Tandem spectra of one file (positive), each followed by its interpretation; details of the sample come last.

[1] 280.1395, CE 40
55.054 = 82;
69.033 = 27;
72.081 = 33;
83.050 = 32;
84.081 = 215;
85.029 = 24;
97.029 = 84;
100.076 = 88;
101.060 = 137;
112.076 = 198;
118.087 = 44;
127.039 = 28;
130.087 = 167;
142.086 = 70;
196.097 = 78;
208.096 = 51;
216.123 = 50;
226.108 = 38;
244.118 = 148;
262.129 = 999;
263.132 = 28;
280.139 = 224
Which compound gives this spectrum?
Main product ions: 262.129 C11H20NO6+, 84.081 C5H10N+. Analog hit: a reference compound | CC(CO)NC(C=O)C(O)C(O)C(O)CO | [M+H]+ | delta +42.0106 | +C2H2O. That gives C11H21NO7 ([M+H]+). The link is tentative. Eluted at 61 s.

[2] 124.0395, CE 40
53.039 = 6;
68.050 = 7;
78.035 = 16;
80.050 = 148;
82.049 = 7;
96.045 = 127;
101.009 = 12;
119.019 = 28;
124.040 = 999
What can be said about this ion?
Neutral losses: CO (carbon monoxide) to 96.045, CO2 (carbon dioxide) to 80.050, CH2O2 (formic acid (or H2O + CO)) to 78.035. C6H5NO2, seen as [M+H]+. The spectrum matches nicotinic acid, C(=O)(O)c1cccnc1 (MSI level 2). The isomer Isonicotinic acid (O=C(O)c1ccncc1) fits about as well. Eluted at 61 s.

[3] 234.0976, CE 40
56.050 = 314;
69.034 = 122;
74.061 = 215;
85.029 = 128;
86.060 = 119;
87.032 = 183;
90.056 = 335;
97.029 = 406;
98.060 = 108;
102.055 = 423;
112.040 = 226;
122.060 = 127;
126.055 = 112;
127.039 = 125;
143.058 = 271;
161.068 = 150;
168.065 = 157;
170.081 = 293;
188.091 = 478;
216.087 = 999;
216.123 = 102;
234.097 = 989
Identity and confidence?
Peaks explained: 216.087 C9H14NO5+, 188.091 C8H14NO4+. Composition C9H16NO6+; not identified further. Confidence 1.00. Eluted at 61 s.

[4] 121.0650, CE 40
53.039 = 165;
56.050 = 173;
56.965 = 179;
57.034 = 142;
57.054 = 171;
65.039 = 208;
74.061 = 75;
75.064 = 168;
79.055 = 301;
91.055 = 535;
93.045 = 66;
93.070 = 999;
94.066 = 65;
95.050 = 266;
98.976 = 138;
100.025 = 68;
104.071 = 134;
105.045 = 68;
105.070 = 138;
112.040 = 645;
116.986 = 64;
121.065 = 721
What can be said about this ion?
Peaks explained: 93.070 C7H9+, 91.055 C7H7+, 79.055 C6H7+. Composition C8H9O+; not identified further. Confidence 1.00. Eluted at 61 s.

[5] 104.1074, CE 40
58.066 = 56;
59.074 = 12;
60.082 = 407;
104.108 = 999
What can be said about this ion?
Main product ions: 60.082 C3H10N+, 58.066 C3H8N+. [M]+ of C5H14NO: Choline, C[N+](C)(C)CCO. Confidence 0.93. Eluted at 61 s.
Structure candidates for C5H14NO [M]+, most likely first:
Choline, C[N+](C)(C)CCO 0.93
not listed 0.07

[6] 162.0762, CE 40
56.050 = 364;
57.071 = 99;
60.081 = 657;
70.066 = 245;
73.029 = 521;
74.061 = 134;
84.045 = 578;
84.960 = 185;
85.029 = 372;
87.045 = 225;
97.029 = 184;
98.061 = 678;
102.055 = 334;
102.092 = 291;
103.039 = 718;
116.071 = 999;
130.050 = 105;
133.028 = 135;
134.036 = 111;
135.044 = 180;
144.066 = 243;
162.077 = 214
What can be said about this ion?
Main product ions: 116.071 C5H10NO2+, 103.039 C4H7O3+, 98.061 C5H8NO+, 60.081 C3H10N+. Composition C6H12NO4+; not identified further. Confidence 1.00. Eluted at 62 s.

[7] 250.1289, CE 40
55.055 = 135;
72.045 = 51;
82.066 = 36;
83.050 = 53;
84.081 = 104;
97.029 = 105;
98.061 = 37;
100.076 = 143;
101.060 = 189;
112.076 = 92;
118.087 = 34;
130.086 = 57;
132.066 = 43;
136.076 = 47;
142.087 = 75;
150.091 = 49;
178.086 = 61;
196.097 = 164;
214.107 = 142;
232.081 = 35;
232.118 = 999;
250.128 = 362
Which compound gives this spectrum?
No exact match. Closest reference: a known compound, CC(CO)NC(C=O)C(O)C(O)C(O)CO ([M+H]+ 238.1285), shifted by +12.0000 (+C). Likely C10H19NO6, observed as [M+H]+. The link is tentative. Eluted at 62 s.

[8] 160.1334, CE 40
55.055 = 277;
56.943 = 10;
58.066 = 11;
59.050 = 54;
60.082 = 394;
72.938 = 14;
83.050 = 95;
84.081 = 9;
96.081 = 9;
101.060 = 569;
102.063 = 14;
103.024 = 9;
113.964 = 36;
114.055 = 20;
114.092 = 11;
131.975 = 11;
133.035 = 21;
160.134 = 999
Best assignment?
Fragments: 101.060 C5H9O2+, 60.082 C3H10N+, 55.055 C4H7+. Composition C8H18NO2+; not identified further. Confidence 1.00. Eluted at 63 s.

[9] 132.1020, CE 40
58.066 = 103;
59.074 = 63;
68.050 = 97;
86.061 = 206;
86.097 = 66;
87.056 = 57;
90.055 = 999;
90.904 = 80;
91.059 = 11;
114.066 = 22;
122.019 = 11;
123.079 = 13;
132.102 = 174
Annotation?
Likely formula C6H13NO2 ([M+H]+, ion C6H14NO2+). Confidence 0.95. Eluted at 63 s.

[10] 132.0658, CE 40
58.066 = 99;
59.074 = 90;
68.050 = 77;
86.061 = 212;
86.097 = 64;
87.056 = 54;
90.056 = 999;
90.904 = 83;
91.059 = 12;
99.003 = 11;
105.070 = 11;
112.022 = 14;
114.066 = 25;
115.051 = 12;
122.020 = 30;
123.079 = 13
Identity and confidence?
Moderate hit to N-acetylalanine, C(C)(O)=NC(C)C(=O)O; C5H9NO3 as [M+H]+. The formula is firmer than the structure. The spectrum does not separate it from 4-hydroxyproline (O=C(O)C1CC(O)CN1). Eluted at 63 s.

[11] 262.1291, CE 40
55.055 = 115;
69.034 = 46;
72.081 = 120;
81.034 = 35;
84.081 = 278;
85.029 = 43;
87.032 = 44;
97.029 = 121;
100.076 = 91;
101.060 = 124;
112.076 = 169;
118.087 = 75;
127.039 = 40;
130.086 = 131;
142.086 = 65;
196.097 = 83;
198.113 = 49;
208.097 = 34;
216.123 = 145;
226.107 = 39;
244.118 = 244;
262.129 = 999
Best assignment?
Main product ions: 244.118 C11H18NO5+, 112.076 C6H10NO+, 84.081 C5H10N+. Composition C11H20NO6+; not identified further. Confidence 0.95. Eluted at 64 s.

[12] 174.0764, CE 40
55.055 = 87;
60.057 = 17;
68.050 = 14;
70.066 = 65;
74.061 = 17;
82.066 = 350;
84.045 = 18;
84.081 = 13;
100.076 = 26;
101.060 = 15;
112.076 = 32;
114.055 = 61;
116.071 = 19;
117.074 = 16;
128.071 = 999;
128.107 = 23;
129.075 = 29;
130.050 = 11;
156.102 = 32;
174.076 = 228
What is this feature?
Assigned ions: 128.071 C6H10NO2+, 82.066 C5H8N+, 70.066 C4H8N+, 55.055 C4H7+. Likely formula C7H11NO4 ([M+H]+, ion C7H12NO4+). Confidence 0.96. Eluted at 64 s.
Structure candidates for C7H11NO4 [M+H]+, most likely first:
2,6-Piperidinedicarboxylic acid, O=C(O)C1CCCC(C(=O)O)N1 0.14
not listed 0.86

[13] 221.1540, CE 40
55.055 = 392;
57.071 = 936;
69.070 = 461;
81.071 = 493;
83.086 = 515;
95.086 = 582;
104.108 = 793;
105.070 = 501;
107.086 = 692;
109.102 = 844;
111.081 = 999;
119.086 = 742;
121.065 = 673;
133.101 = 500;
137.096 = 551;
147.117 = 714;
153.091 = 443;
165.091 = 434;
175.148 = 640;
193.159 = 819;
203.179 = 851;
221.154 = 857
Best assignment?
Fragment formulas: 193.159 C13H21O+, 147.117 C11H15+, 119.086 C9H11+, 111.081 C7H11O+, 109.102 C8H13+, 57.071 C4H9+. Composition C14H21O2+; not identified further. Confidence 1.00. Eluted at 65 s.

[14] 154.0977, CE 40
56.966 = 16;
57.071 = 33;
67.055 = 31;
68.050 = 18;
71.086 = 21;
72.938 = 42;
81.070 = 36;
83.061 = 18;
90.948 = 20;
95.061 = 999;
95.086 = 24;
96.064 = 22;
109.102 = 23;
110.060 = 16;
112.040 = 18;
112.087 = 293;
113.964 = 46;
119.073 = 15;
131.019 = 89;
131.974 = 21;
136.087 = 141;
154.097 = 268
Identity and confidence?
Fragment formulas: 136.087 C7H10N3+, 112.087 C5H10N3+, 95.061 C5H7N2+, 83.061 C4H7N2+, 68.050 C4H6N+. Formula C7H11N3O, ion [M+H]+. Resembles N-Acetylhistamine (C(Cc1cnc[nH]1)N=C(C)O) but not peak for peak; possibly an isomer. Eluted at 65 s.

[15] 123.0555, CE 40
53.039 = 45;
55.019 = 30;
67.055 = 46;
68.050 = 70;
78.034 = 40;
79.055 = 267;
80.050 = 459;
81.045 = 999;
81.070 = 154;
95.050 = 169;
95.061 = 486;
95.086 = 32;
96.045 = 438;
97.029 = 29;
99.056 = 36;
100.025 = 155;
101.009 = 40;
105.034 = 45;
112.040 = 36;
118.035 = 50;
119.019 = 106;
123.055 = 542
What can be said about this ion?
Main product ions: 95.061 C5H7N2+, 81.045 C4H5N2+, 80.050 C5H6N+. Composition C6H7N2O+; not identified further. Confidence 1.00. Eluted at 65 s.

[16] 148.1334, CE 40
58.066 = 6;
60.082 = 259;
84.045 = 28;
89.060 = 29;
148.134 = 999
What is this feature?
Composition C7H18NO2+; not identified further. Confidence 1.00. Eluted at 66 s.
Structure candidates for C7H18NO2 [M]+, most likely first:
2-(2-hydroxyethoxy)ethyl-trimethylazanium, C[N+](C)(C)CCOCCO 0.14
CC(O)C(O)C[N+](C)(C)C (in silico) 0.08
2,4-dihydroxybutyl(trimethyl)azanium, C[N+](C)(C)CC(O)CCO 0.05
not listed 0.73

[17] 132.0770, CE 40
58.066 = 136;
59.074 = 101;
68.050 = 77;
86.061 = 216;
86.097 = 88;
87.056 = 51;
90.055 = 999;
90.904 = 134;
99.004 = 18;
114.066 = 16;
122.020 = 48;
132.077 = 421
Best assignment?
Fragments: 90.055 C3H8NO2+, 58.066 C3H8N+. Formula C4H9N3O2, ion [M+H]+. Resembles Creatine (N(C)(CC(=O)O)C(=N)N) but not peak for peak; possibly an isomer. Eluted at 66 s.

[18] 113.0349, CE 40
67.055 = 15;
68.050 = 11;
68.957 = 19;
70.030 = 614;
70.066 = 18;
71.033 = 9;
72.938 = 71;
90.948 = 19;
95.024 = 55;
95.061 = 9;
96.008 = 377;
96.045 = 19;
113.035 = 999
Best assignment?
Main product ions: 96.008 C4H2NO2+, 95.024 C4H3N2O+, 70.030 C3H4NO+. Level 2: Uracil | C4H4N2O2 | [M+H]+ | O=c1cc[nH]c(=O)[nH]1 Isomers are not excluded. Eluted at 66 s.

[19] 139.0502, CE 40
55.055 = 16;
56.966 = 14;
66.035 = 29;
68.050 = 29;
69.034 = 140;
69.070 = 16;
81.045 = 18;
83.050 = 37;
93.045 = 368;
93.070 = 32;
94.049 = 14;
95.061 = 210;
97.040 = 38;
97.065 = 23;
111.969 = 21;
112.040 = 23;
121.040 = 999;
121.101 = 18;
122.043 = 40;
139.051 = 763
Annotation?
Fragments: 121.040 C6H5N2O+, 97.040 C4H5N2O+, 95.061 C5H7N2+, 93.045 C5H5N2+, 66.035 C4H4N+. Urocanic acid, C6H6N2O2, [M+H]+, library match (level 2). SMILES O=C(O)C=Cc1c[nH]cn1. Eluted at 67 s.

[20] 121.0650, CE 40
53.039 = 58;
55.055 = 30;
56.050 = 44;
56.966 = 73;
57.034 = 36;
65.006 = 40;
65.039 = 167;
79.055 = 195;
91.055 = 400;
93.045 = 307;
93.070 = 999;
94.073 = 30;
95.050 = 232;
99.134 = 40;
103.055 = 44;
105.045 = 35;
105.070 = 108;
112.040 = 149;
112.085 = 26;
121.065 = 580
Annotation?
Main product ions: 95.050 C6H7O+, 93.070 C7H9+, 91.055 C7H7+, 79.055 C6H7+. Composition C8H9O+; not identified further. Confidence 1.00. Eluted at 68 s.

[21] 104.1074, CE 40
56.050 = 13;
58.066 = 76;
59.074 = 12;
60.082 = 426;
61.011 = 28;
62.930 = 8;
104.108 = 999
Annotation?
Fragments: 60.082 C3H10N+, 58.066 C3H8N+. [M]+ of C5H14NO: Choline, C[N+](C)(C)CCO. Class: Organonitrogen compounds. Confidence 0.93. Eluted at 68 s.
Structure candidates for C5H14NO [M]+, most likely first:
Choline, C[N+](C)(C)CCO 0.93
not listed 0.07

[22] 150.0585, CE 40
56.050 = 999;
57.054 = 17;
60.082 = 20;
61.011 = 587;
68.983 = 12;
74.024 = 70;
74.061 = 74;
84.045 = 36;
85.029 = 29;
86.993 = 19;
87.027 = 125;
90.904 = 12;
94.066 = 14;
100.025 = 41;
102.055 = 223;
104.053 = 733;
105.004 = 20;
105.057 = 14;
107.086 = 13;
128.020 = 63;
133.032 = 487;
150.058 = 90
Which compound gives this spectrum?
The precursor loses H3N (ammonia) to 133.032, CH2O2 (formic acid (or H2O + CO)) to 104.053, CH4S (methanethiol) to 102.055. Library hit: Methionine; C5H11NO2S; [M+H]+; CSCCC(N)C(=O)O. No standard was run, so an isomer is possible. Eluted at 68 s.

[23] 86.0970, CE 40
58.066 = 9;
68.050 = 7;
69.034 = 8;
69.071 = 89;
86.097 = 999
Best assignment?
Composition C5H12N+; not identified further. Confidence 0.99. Eluted at 69 s.

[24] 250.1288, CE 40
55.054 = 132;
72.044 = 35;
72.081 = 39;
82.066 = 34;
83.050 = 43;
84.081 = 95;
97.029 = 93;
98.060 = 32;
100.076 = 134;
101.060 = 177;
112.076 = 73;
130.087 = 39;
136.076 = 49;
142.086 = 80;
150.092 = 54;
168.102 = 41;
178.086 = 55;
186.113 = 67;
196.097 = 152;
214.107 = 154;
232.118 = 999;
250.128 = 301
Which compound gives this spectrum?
Assigned ions: 232.118 C10H18NO5+, 214.107 C10H16NO4+, 196.097 C10H14NO3+, 100.076 C5H10NO+, 97.029 C5H5O2+, 84.081 C5H10N+. Level 3: related to the [M+H]+ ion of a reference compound, CC(CO)NC(C=O)C(O)C(O)C(O)CO, with +C (+12.0000 Da). Ion C10H20NO6+, neutral C10H19NO6. The link is tentative. Eluted at 69 s.

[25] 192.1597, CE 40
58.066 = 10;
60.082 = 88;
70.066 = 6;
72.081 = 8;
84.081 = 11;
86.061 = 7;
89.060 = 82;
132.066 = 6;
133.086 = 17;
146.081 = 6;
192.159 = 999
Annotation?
Fragment formulas: 133.086 C6H13O3+, 89.060 C4H9O2+, 84.081 C5H10N+, 60.082 C3H10N+. Composition C9H22NO3+; not identified further. Confidence 0.99. Eluted at 69 s.

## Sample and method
Organism: Mus musculus
Instrument: ABI Sciex 5600 TripleTOF
Preparation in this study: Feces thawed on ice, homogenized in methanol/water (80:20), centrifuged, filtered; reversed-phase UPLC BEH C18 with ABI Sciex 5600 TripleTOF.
Material: Feces
Treatment: ovariectomy plus saline injection
Sample: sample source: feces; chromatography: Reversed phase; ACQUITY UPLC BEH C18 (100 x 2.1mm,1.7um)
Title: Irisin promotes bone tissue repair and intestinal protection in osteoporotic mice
